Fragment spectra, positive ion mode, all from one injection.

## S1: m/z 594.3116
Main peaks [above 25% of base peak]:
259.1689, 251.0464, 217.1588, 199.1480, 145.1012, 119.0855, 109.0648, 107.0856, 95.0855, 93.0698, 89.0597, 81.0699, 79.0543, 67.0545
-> Assigned ions: 199.1480 C15H19+, 109.0648 C7H9O+, 89.0597 C4H9O2+, 81.0699 C6H9+. Ion C27H48NO13+, likely [M+NH4]+ of C27H44O13; structure open. It comes off at 308 s.

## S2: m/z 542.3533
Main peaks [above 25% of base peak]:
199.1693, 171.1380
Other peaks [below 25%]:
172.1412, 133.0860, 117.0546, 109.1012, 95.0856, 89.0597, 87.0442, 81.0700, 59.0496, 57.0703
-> Ion C25H52NO11+, likely [M+NH4]+ of C25H48O11; structure open. It comes off at 345 s.
Structure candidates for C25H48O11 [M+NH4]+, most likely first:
  CCCCCCCC(=O)OCCOCCOCCOCCOCCOCCOCCOCCC(=O)O, p=0.17
  CCCCCCCC(=O)OCCOCCOCCOCCOCCOCCOCCOCC(=O)OC, p=0.13
  CCCCC(CC)C(=O)OCCOCCOCCOCCOCCOCCOCCOCCC(=O)O, p=0.07
  something else, p=0.63

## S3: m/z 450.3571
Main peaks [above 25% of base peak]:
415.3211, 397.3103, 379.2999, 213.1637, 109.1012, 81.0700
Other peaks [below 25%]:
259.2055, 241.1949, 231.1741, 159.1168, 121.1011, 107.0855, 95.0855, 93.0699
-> Main product ions: 415.3211 C27H43O3+, 397.3103 C27H41O2+, 379.2999 C27H39O+, 213.1637 C16H21+, 109.1012 C8H13+, 81.0700 C6H9+. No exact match. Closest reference: trihydroxycholestanoic acid, CC(CCCC(C)C1CCC2C3C(O)CC4CC(O)CCC4(C)C3CC(O)C12C)C(=O)O ([M+NH4]+ 468.3684), shifted by -18.0106 (-H2O). 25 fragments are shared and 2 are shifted. That gives C27H48NO4+. Treat the relationship as a lead only. It comes off at 335 s.

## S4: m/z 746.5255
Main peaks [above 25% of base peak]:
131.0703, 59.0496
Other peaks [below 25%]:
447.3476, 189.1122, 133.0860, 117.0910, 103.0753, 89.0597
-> Main product ions: 131.0703 C6H11O3+, 117.0910 C6H13O2+, 103.0753 C5H11O2+, 59.0496 C3H7O+. Ion C36H76NO14+, likely [M+NH4]+ of C36H72O14; structure open. Class: Organooxygen compounds. It comes off at 349 s.
Structure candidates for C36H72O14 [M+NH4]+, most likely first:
  CC(O)COC(C)COC(C)COC(C)COC(C)COC(C)COC(C)COC(C)COC(C)COC(C)COC(C)COCCC(=O)O, p=0.16
  something else, p=0.84

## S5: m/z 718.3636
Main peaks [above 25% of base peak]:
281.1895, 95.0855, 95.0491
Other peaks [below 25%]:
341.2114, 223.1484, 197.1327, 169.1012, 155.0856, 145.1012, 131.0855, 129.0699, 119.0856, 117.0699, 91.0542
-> Ion C34H56NO15+, likely [M+NH4]+ of C34H52O15; structure open. It comes off at 340 s.

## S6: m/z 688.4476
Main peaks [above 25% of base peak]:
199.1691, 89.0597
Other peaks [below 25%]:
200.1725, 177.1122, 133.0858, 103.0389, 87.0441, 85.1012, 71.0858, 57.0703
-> Main product ions: 199.1691 C12H23O2+, 103.0389 C4H7O3+, 89.0597 C4H9O2+, 87.0441 C4H7O2+, 71.0858 C5H11+, 57.0703 C4H9+. Ion C32H66NO14+, likely [M+NH4]+ of C32H62O14; structure open. Class: Carboxylic acids and derivatives. It comes off at 359 s.
Structure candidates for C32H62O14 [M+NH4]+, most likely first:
  CCCCCCCCCC(=O)OCCOCCOCCOCCOCCOCCOCCOCCOCCOCCOCC(=O)O, p=0.50
  CCCCCCCCCC(=O)OCCOC(=O)COCCOCCOCCOCCOCCOCCOCCOCCOCCO (in silico), p=0.05
  something else, p=0.45

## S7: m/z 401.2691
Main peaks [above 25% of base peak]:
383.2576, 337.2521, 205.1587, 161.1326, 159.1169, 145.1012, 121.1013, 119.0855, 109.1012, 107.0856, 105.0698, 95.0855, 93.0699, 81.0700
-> Peaks explained: 337.2521 C24H33O+, 161.1326 C12H17+, 95.0855 C7H11+. Ion formula C25H37O4+; adduct and structure open. Class: Steroids and steroid derivatives. It comes off at 341 s.

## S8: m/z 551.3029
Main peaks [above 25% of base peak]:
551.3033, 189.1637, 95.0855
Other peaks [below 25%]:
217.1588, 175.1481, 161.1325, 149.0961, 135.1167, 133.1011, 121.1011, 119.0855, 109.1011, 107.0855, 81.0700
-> Ion C30H47O7S+, likely [M+H]+ of C30H46O7S; structure open. Class: Prenol lipids. It comes off at 306 s.
Structure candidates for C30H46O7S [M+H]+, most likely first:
  CC1(C(=O)O)CCC2(C)CCC3(C)C(=CC(=O)C4C5(C)CCC(OS(=O)(=O)O)C(C)(C)C5CCC43C)C2C1 (in silico), p=0.19
  something else, p=0.81

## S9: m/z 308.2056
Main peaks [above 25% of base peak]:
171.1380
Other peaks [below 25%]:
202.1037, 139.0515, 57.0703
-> Fragment formulas: 171.1380 C10H19O2+, 57.0703 C4H9+. Ion C14H30NO6+, likely [M+NH4]+ of C14H26O6; structure open. It comes off at 307 s.
Structure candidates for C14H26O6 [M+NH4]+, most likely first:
  2-[2-(2-octanoyloxyethoxy)ethoxy]acetic acid, CCCCCCCC(=O)OCCOCCOCC(=O)O, p=0.49
  something else, p=0.51

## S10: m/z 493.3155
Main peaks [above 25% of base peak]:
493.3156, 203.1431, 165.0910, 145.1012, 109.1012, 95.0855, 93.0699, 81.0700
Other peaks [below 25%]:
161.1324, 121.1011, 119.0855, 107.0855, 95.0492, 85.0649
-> Fragments: 203.1431 C14H19O+, 145.1012 C11H13+. Formula only (level 4): ion C28H45O7+; adduct uncertain. It comes off at 301 s.

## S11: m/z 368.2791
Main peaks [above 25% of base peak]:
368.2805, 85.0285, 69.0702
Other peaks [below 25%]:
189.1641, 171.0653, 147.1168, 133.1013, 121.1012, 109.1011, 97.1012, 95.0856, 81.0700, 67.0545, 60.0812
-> Main product ions: 85.0285 C4H5O2+, 69.0702 C5H9+, 60.0812 C3H10N+. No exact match. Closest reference: CAR 18:2 ([M+H]+ 424.3421), shifted by -56.0626 (-C4H8). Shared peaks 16, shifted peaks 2. Formula C21H37NO4, [M+H]+. Treat the relationship as a lead only. It comes off at 338 s.

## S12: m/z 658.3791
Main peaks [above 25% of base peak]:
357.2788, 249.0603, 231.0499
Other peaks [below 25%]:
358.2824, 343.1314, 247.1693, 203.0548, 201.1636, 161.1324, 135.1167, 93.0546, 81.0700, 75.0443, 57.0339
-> Ion C33H56NO12+, likely [M+NH4]+ of C33H52O12; structure open. Class: Steroids and steroid derivatives. It comes off at 310 s.

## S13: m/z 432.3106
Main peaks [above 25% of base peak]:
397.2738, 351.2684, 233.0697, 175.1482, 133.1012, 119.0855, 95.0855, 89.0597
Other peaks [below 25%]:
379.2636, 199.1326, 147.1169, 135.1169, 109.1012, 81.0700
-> Main product ions: 397.2738 C26H37O3+, 351.2684 C25H35O+, 175.1482 C13H19+, 119.0855 C9H11+. Ion C26H42NO4+, likely [M+NH4]+ of C26H38O4; structure open. It comes off at 353 s.

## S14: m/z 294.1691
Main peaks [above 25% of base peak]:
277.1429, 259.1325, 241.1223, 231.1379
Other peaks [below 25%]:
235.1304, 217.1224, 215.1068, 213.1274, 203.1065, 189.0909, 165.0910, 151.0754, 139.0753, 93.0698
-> Fragment formulas: 277.1429 C16H21O4+, 259.1325 C16H19O3+, 241.1223 C16H17O2+, 231.1379 C15H19O2+. Ion C16H24NO4+, likely [M+NH4]+ of C16H20O4; structure open. It comes off at 298 s.
Structure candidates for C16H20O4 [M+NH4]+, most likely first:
  CC1=C(C)C(=O)C(CCC2(C)CCC(=O)O2)=C(C)C1=O, p=0.24
  CC(=CCC1=C(C)C(=O)C(C)=C(C)C1=O)CCC(=O)O, p=0.16
  something else, p=0.60

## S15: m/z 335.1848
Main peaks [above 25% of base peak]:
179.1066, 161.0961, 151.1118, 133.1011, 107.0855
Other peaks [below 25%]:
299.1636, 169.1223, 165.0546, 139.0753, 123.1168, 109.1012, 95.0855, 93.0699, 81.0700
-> Fragment formulas: 299.1636 C19H23O3+, 179.1066 C11H15O2+, 161.0961 C11H13O+, 151.1118 C10H15O+, 107.0855 C8H11+, 93.0699 C7H9+. Ion formula C19H27O5+; adduct and structure open. It comes off at 281 s.

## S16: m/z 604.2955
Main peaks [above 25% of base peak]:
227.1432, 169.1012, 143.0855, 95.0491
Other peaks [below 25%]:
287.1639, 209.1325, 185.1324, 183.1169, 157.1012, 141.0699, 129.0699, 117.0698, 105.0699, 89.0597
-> Fragment formulas: 227.1432 C16H19O+, 169.1012 C13H13+, 143.0855 C11H11+, 129.0699 C10H9+, 95.0491 C6H7O+, 89.0597 C4H9O2+. Ion C28H46NO13+, likely [M+NH4]+ of C28H42O13; structure open. It comes off at 298 s.

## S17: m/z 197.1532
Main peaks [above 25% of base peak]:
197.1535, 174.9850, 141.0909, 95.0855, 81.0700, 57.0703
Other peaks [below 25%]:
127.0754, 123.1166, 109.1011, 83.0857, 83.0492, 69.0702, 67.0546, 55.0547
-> Main product ions: 141.0909 C8H13O2+, 95.0855 C7H11+, 81.0700 C6H9+, 57.0703 C4H9+. Ion formula C12H21O2+; adduct and structure open. It comes off at 338 s.

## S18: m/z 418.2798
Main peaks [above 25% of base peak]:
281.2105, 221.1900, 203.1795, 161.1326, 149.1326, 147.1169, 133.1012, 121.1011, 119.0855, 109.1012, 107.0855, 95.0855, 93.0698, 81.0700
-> Fragment formulas: 281.2105 C17H29O3+, 203.1795 C15H23+. Ion C21H40NO7+, likely [M+NH4]+ of C21H36O7; structure open. It comes off at 350 s.

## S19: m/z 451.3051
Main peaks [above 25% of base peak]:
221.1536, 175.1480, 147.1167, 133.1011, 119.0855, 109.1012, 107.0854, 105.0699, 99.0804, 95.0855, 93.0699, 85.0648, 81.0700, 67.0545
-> Assigned ions: 119.0855 C9H11+, 93.0699 C7H9+, 81.0700 C6H9+. Ion formula C26H43O6+; adduct and structure open. It comes off at 292 s.

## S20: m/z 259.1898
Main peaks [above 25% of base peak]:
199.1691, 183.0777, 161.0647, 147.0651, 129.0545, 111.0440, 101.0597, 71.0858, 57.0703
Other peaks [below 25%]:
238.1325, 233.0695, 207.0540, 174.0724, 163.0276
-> Main product ions: 199.1691 C12H23O2+, 147.0651 C6H11O4+, 129.0545 C6H9O3+, 101.0597 C5H9O2+. Ion C14H27O4+, likely [M+H]+ of C14H26O4; structure open. It comes off at 354 s.

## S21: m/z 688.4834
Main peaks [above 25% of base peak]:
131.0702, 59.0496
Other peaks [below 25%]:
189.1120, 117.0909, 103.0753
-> Main product ions: 131.0702 C6H11O3+, 59.0496 C3H7O+. Ion C33H70NO13+, likely [M+NH4]+ of C33H66O13; structure open. Class: Organooxygen compounds. It comes off at 330 s.
Structure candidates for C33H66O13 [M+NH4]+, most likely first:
  CC(O)COC(C)COC(C)COC(C)COC(C)COC(C)COC(C)COC(C)COC(C)COC(C)COC(C)C(=O)O (in silico), p=0.10
  CC(O)COC(C)COC(C)COC(C)COC(C)COC(C)COC(C)COC(C)COC(C)COC(C)COCCC(=O)O, p=0.08
  something else, p=0.82

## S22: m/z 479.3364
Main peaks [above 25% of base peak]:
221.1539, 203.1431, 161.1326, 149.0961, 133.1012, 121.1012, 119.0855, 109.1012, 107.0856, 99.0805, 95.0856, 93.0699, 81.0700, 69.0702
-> Fragment formulas: 221.1539 C14H21O2+, 161.1326 C12H17+, 95.0856 C7H11+, 81.0700 C6H9+. Ion formula C28H47O6+; adduct and structure open. It comes off at 300 s.

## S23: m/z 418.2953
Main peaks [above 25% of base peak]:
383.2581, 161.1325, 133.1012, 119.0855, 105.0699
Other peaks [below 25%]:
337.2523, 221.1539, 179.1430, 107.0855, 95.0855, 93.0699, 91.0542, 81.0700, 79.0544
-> Peaks explained: 383.2581 C25H35O3+, 161.1325 C12H17+, 119.0855 C9H11+. Ion formula C25H40NO4+; adduct and structure open. It comes off at 341 s.

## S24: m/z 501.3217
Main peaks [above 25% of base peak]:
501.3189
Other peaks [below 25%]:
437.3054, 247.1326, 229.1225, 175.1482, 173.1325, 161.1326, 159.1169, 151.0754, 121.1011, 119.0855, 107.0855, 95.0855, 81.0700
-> Main product ions: 175.1482 C13H19+, 119.0855 C9H11+, 95.0855 C7H11+. Ion C30H45O6+, likely [M+H]+ of C30H44O6; structure open. Class: Prenol lipids. It comes off at 338 s.

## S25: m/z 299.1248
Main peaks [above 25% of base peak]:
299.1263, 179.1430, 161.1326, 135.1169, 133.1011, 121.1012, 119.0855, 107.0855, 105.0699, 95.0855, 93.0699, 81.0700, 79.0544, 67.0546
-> Ion formula C16H20NaO4+; adduct and structure open. This ion alone may not settle the call. It comes off at 299 s.

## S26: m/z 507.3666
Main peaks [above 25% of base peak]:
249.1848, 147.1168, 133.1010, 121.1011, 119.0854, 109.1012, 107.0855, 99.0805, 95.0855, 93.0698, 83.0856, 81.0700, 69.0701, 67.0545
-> Peaks explained: 95.0855 C7H11+, 81.0700 C6H9+, 69.0701 C5H9+. Ion formula C30H51O6+; adduct and structure open. It comes off at 325 s.

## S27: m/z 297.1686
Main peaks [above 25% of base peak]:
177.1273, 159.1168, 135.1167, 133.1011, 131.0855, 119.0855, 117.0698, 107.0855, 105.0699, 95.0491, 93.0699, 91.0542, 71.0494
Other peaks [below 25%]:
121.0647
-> Fragment formulas: 177.1273 C12H17O+, 159.1168 C12H15+, 131.0855 C10H11+, 119.0855 C9H11+, 95.0491 C6H7O+, 93.0699 C7H9+. Precursor ion composition C16H25O5+; no structure assigned. It comes off at 284 s.

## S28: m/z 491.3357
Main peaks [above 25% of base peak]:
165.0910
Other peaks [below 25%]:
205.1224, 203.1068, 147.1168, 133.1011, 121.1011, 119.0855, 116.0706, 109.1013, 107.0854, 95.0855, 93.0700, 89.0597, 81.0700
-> Ion formula C29H47O6+; adduct and structure open. This ion alone may not settle the call. It comes off at 307 s.

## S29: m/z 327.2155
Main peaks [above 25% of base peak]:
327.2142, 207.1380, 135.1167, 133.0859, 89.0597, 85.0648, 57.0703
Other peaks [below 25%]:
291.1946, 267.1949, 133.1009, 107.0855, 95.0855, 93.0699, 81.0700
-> Unassigned. It comes off at 286 s.

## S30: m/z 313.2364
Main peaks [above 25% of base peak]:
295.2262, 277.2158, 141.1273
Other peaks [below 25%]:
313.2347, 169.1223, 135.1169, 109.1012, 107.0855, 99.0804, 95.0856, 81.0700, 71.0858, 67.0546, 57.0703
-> Fragment formulas: 295.2262 C18H31O3+, 277.2158 C18H29O2+, 141.1273 C9H17O+, 71.0858 C5H11+. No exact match. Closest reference: 8-hydroxy-8-(3-octyloxiran-2-yl)octanoic acid, CCCCCCCCC1OC1C(O)CCCCCCC(=O)O ([M+H-H2O]+ 297.2424), shifted by +15.9949 (+O). 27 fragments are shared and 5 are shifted. That gives C18H33O4+. The link is tentative. It comes off at 343 s.

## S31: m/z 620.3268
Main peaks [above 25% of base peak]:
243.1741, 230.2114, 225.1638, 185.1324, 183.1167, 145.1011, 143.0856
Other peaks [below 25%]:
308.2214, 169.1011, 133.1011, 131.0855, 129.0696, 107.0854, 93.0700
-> Main product ions: 243.1741 C17H23O+, 185.1324 C14H17+. Ion formula C29H50NO13+; adduct and structure open. It comes off at 327 s.

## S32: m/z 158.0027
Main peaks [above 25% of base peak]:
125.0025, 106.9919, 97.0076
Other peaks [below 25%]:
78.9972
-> No confident match or formula. It comes off at 322 s.

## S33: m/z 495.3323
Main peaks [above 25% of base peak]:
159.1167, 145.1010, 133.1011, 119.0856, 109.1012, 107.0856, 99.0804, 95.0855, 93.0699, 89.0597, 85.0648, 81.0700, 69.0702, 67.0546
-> Peaks explained: 95.0855 C7H11+, 81.0700 C6H9+. Ion formula C28H47O7+; adduct and structure open. It comes off at 286 s.
Structure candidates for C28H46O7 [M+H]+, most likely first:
  Pladienolide A, CCC(O)C(C)C1OC1CC(C)C=CC=C(C)C1OC(=O)CC(O)CCC(C)(O)C(O)C=CC1C, p=0.10
  CCC(O)C(C)C1OC1CC(C)C=CC=CC1OC(=O)C(C)C(O)CCC(C)(O)C(O)C=CC1C, p=0.07
  CCC(O)C(C)C1OC1CC(C)(O)C=CC=C(C)C1OC(=O)CC(O)CCC(C)(O)CC=CC1C, p=0.04
  CCC(O)C(C)C1OC1CC(C)C=CC=C(C)C1OC(=O)CC(O)CCC(C)(O)CCC(=O)C1C, p=0.03
  something else, p=0.76

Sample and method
Organism: Homo sapiens
Mass spectrometer: Q Exactive
Study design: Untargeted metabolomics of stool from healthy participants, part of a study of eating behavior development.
Clinical group: healthy
Method: C18 RP-UHPLC, Q Exactive, positive mode
Material: stool
Extract: ethanol-water (9:1)
Title: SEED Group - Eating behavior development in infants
